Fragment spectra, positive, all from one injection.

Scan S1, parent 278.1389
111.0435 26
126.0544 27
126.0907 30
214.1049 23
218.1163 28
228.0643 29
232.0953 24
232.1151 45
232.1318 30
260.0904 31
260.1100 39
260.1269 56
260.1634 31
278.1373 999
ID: Composition C15H20NO4+; not identified further. Confidence 0.99. Retention time: 109 s.
Annotated peaks: 111.0435 C6H7O2+ | 126.0544 C6H8NO2+ | 126.0907 C7H12NO+ | 218.1163 C13H16NO2+ loss of C2H4O2 | 260.1269 C15H18NO3+ loss of H2O | 278.1373 C15H20NO4+ precursor

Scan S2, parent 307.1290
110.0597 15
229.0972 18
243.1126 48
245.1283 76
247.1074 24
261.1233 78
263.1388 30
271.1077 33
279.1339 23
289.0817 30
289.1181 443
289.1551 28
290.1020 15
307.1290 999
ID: Composition C15H19N2O5+; not identified further. Confidence 0.99. Retention time: 109 s.
Annotated peaks: 229.0972 C13H13N2O2+ loss of C2H6O3 | 243.1126 C14H15N2O2+ loss of CH2O2 + H2O | 245.1283 C14H17N2O2+ loss of CH2O3 | 247.1074 C13H15N2O3+ loss of C2H4O2 | 261.1233 C14H17N2O3+ loss of CH2O2 | 263.1388 C14H19N2O3+ loss of CO2 | 271.1077 C15H15N2O3+ loss of 2 H2O | 279.1339 C14H19N2O4+ loss of CO | 289.1181 C15H17N2O4+ loss of H2O | 307.1290 C15H19N2O5+ precursor

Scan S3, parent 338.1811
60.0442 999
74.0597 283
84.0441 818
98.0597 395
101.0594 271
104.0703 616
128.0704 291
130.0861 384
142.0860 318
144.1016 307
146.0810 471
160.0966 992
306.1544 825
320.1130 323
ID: Ion C14H28NO8+, likely [M+H]+ of C14H27NO8; structure open. Likely class: Organooxygen compounds. Confidence 0.95. Retention time: 110 s.
Annotated peaks: 60.0442 C2H6NO+ | 74.0597 C3H8NO+ | 84.0441 C4H6NO+ | 98.0597 C5H8NO+ | 101.0594 C5H9O2+ | 104.0703 C4H10NO2+ | 128.0704 C6H10NO2+ | 130.0861 C6H12NO2+ | 142.0860 C7H12NO2+ | 144.1016 C7H14NO2+ | 146.0810 C6H12NO3+ | 160.0966 C7H14NO3+ | 306.1544 C13H24NO7+ loss of CH4O

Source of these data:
Mass spectrometer: Orbitrap Fusion Lumos
Preparation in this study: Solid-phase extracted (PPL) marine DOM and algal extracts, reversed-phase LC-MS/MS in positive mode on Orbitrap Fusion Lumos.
Run details: material: marine dissolved organic matter; method: positive mode, MS2, Orbitrap Fusion Lumos
Study: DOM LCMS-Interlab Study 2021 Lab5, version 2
